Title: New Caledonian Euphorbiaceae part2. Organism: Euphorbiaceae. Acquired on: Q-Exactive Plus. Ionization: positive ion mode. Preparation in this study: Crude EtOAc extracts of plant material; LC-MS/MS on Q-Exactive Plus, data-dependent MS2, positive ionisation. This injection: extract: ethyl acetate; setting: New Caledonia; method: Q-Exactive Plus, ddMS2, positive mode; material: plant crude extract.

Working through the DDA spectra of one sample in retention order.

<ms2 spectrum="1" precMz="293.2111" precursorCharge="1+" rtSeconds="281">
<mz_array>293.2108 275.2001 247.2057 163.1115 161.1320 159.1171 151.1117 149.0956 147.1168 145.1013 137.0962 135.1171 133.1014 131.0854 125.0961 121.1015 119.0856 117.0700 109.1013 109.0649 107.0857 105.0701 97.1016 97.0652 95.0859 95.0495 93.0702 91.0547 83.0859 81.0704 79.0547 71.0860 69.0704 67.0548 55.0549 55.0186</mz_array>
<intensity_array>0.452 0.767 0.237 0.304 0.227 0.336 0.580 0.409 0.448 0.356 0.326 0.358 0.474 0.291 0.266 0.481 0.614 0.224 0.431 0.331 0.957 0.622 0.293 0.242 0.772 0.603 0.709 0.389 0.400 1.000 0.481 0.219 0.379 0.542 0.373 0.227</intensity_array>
<ann>"C18H29O3+ precursor" "C18H27O2+ loss of H2O" "" "C11H15O+ loss of C7H14O2" "" "C12H15+ loss of C6H14O3" "C10H15O+ loss of C8H14O2" "C10H13O+ loss of C8H16O2" "C11H15+ loss of C7H14O3" "C11H13+ loss of C7H16O3" "C9H13O+ loss of C9H16O2" "C10H15+ loss of C8H14O3" "" "C10H11+ loss of C8H18O3" "C8H13O+ loss of C10H16O2" "" "C9H11+ loss of C9H18O3" "C9H9+ loss of C9H20O3" "C8H13+ loss of C10H16O3" "C7H9O+ loss of C11H20O2" "C8H11+ loss of C10H18O3" "C8H9+ loss of C10H20O3" "C7H13+ loss of C11H16O3" "C6H9O+ loss of C12H20O2" "C7H11+ loss of C11H18O3" "C6H7O+ loss of C12H22O2" "C7H9+" "C7H7+" "C6H11+" "C6H9+" "C6H7+" "" "C5H9+" "C5H7+" "C4H7+" "C3H3O+"</ann>
</ms2>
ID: C18H30O4, seen as [M+H-H2O]+: FA 18:3;O2.

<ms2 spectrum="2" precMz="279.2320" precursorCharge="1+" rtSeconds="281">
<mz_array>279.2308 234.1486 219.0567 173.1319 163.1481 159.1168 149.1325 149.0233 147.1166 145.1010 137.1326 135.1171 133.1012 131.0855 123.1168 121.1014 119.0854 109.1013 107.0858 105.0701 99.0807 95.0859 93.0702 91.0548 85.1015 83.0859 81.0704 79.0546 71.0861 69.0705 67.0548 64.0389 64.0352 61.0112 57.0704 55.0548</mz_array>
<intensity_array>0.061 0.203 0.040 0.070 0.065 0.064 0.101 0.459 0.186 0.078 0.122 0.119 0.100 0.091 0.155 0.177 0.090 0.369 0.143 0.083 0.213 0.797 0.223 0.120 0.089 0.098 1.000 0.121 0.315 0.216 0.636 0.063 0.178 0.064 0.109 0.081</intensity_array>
<ann>"C18H31O2+ precursor" "" "" "" "C12H19+ loss of C6H12O2" "" "C11H17+ loss of C7H14O2" "" "C11H15+ loss of C7H16O2" "C11H13+ loss of C7H18O2" "C10H17+ loss of C8H14O2" "C10H15+ loss of C8H16O2" "" "C10H11+ loss of C8H20O2" "C9H15+ loss of C9H16O2" "" "C9H11+ loss of C9H20O2" "C8H13+ loss of C10H18O2" "C8H11+ loss of C10H20O2" "C8H9+ loss of C10H22O2" "C6H11O+ loss of C12H20O" "C7H11+ loss of C11H20O2" "C7H9+ loss of C11H22O2" "C7H7+ loss of C11H24O2" "C6H13+ loss of C12H18O2" "C6H11+ loss of C12H20O2" "C6H9+ loss of C12H22O2" "C6H7+" "C5H11+" "C5H9+" "C5H7+" "" "" "" "C4H9+" "C4H7+"</ann>
</ms2>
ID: [M+H-H2O]+ of FA 18:2;O, C18H32O3; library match, given at the level the spectrum supports. Only the carbons, unsaturation and extra oxygens of the chain are known.

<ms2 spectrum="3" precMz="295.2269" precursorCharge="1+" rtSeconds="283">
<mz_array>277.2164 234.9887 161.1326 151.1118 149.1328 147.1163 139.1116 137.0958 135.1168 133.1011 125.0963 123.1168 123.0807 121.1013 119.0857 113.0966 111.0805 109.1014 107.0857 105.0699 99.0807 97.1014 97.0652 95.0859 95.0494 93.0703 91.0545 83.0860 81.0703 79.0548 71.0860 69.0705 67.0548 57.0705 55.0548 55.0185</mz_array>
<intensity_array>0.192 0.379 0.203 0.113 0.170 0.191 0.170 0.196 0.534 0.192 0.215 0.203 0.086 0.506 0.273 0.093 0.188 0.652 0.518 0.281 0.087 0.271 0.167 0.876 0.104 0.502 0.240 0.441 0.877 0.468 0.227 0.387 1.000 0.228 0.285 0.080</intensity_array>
<ann>"C18H29O2+ loss of H2O" "" "C12H17+ loss of C6H14O3" "C10H15O+ loss of C8H16O2" "C11H17+ loss of C7H14O3" "C11H15+ loss of C7H16O3" "" "C9H13O+ loss of C9H18O2" "C10H15+ loss of C8H16O3" "" "C8H13O+ loss of C10H18O2" "C9H15+ loss of C9H16O3" "C8H11O+ loss of C10H20O2" "" "C9H11+ loss of C9H20O3" "C7H13O+ loss of C11H18O2" "" "C8H13+ loss of C10H18O3" "C8H11+ loss of C10H20O3" "C8H9+ loss of C10H22O3" "C6H11O+ loss of C12H20O2" "C7H13+ loss of C11H18O3" "C6H9O+ loss of C12H22O2" "C7H11+" "C6H7O+" "C7H9+" "C7H7+" "C6H11+" "C6H9+" "C6H7+" "C5H11+" "C5H9+" "C5H7+" "C4H9+" "C4H7+" ""</ann>
</ms2>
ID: [M+H]+ of FA 18:3;O, C18H30O3; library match, given at the level the spectrum supports.

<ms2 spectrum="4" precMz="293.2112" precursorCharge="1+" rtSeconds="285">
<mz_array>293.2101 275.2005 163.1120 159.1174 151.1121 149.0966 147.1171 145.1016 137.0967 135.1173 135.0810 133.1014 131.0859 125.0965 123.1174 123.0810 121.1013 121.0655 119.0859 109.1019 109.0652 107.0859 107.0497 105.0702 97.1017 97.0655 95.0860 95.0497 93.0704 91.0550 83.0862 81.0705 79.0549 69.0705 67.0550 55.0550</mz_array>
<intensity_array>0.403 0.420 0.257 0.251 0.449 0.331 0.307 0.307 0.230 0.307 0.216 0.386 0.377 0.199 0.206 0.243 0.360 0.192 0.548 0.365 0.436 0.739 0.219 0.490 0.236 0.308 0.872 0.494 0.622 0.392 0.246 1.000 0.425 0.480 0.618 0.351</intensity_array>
<ann>"C18H29O3+ precursor" "C18H27O2+ loss of H2O" "C11H15O+ loss of C7H14O2" "C12H15+ loss of C6H14O3" "C10H15O+ loss of C8H14O2" "C10H13O+ loss of C8H16O2" "C11H15+ loss of C7H14O3" "C11H13+ loss of C7H16O3" "C9H13O+ loss of C9H16O2" "C10H15+ loss of C8H14O3" "C9H11O+ loss of C9H18O2" "" "C10H11+ loss of C8H18O3" "C8H13O+ loss of C10H16O2" "C9H15+ loss of C9H14O3" "C8H11O+ loss of C10H18O2" "" "C8H9O+ loss of C10H20O2" "C9H11+ loss of C9H18O3" "C8H13+ loss of C10H16O3" "C7H9O+ loss of C11H20O2" "C8H11+ loss of C10H18O3" "C7H7O+ loss of C11H22O2" "C8H9+ loss of C10H20O3" "C7H13+ loss of C11H16O3" "C6H9O+ loss of C12H20O2" "C7H11+ loss of C11H18O3" "C6H7O+ loss of C12H22O2" "C7H9+" "C7H7+" "C6H11+" "C6H9+" "C6H7+" "C5H9+" "C5H7+" "C4H7+"</ann>
</ms2>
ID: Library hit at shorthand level: FA 18:3;O2 | C18H30O4 | [M+H-H2O]+.

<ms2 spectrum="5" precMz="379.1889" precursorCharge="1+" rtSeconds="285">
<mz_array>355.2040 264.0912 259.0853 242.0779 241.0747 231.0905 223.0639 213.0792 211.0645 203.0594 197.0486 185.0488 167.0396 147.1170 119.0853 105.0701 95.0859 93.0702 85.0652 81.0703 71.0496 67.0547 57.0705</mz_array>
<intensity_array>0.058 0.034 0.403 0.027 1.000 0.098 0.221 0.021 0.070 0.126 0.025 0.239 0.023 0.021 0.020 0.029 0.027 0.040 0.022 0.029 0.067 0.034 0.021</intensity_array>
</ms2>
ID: No confident match or formula.

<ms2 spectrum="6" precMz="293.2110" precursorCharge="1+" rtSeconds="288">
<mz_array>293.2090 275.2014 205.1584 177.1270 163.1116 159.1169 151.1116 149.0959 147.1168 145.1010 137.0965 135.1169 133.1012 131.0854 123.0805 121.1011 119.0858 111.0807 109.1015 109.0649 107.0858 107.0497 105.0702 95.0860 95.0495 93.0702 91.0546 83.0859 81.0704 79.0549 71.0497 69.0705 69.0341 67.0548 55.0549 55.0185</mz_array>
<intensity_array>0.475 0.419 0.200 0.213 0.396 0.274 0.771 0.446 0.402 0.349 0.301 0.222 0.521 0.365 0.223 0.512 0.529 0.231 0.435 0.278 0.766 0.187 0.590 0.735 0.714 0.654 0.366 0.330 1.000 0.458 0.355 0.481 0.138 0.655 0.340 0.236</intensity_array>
<ann>"C18H29O3+ precursor" "C18H27O2+ loss of H2O" "" "C12H17O+ loss of C6H12O2" "C11H15O+ loss of C7H14O2" "C12H15+ loss of C6H14O3" "C10H15O+ loss of C8H14O2" "C10H13O+ loss of C8H16O2" "C11H15+ loss of C7H14O3" "C11H13+ loss of C7H16O3" "C9H13O+ loss of C9H16O2" "C10H15+ loss of C8H14O3" "" "C10H11+ loss of C8H18O3" "C8H11O+ loss of C10H18O2" "" "C9H11+ loss of C9H18O3" "C7H11O+ loss of C11H18O2" "C8H13+ loss of C10H16O3" "C7H9O+ loss of C11H20O2" "C8H11+ loss of C10H18O3" "C7H7O+ loss of C11H22O2" "C8H9+ loss of C10H20O3" "C7H11+ loss of C11H18O3" "C6H7O+ loss of C12H22O2" "C7H9+" "C7H7+" "C6H11+" "C6H9+" "C6H7+" "C4H7O+" "C5H9+" "C4H5O+" "C5H7+" "C4H7+" "C3H3O+"</ann>
</ms2>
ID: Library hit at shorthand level: FA 18:3;O2 | C18H30O4 | [M+H-H2O]+.

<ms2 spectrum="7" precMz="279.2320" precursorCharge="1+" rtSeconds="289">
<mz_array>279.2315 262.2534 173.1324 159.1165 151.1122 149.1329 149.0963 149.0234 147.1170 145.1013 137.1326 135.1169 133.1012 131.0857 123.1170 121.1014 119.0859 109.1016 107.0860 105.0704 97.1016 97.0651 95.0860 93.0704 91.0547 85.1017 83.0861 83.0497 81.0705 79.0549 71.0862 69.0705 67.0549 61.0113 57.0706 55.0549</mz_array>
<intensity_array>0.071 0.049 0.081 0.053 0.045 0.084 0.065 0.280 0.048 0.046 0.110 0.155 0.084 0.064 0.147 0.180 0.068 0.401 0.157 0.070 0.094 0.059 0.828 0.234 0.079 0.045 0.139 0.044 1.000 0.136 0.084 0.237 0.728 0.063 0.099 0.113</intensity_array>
<ann>"C18H31O2+ precursor" "" "" "" "" "C11H17+ loss of C7H14O2" "C10H13O+ loss of C8H18O" "" "C11H15+ loss of C7H16O2" "C11H13+ loss of C7H18O2" "C10H17+ loss of C8H14O2" "C10H15+ loss of C8H16O2" "" "C10H11+ loss of C8H20O2" "C9H15+ loss of C9H16O2" "" "C9H11+ loss of C9H20O2" "C8H13+ loss of C10H18O2" "C8H11+ loss of C10H20O2" "C8H9+ loss of C10H22O2" "C7H13+ loss of C11H18O2" "C6H9O+ loss of C12H22O" "C7H11+ loss of C11H20O2" "C7H9+ loss of C11H22O2" "C7H7+ loss of C11H24O2" "C6H13+ loss of C12H18O2" "C6H11+ loss of C12H20O2" "C5H7O+ loss of C13H24O" "C6H9+ loss of C12H22O2" "C6H7+" "C5H11+" "C5H9+" "C5H7+" "" "C4H9+" "C4H7+"</ann>
</ms2>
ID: Lipid FA 18:2;O (C18H32O3, [M+H-H2O]+), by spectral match.

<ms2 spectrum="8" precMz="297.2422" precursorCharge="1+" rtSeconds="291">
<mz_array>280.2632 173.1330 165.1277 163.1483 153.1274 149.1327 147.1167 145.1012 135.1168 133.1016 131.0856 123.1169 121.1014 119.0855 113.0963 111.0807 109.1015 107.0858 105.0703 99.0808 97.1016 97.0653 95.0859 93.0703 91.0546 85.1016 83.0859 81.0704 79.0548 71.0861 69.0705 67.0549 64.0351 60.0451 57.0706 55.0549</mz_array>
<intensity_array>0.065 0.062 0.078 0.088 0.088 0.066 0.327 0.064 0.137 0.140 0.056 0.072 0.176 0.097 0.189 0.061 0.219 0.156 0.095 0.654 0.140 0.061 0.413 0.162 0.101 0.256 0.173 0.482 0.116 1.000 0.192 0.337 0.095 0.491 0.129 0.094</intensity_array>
<ann>"" "" "C11H17O+ loss of C7H16O2" "C12H19+ loss of C6H14O3" "C10H17O+ loss of C8H16O2" "C11H17+ loss of C7H16O3" "C11H15+ loss of C7H18O3" "C11H13+ loss of C7H20O3" "C10H15+ loss of C8H18O3" "" "C10H11+ loss of C8H22O3" "C9H15+ loss of C9H18O3" "" "C9H11+ loss of C9H22O3" "C7H13O+ loss of C11H20O2" "C7H11O+ loss of C11H22O2" "C8H13+ loss of C10H20O3" "C8H11+ loss of C10H22O3" "C8H9+ loss of C10H24O3" "C6H11O+ loss of C12H22O2" "C7H13+" "" "C7H11+" "C7H9+" "C7H7+" "C6H13+" "C6H11+" "C6H9+" "C6H7+" "C5H11+" "C5H9+" "C5H7+" "" "" "C4H9+" "C4H7+"</ann>
</ms2>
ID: Lipid FA 18:1;O2 (C18H34O4, [M+H-H2O]+), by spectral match. Only the carbons, unsaturation and extra oxygens of the chain are known.
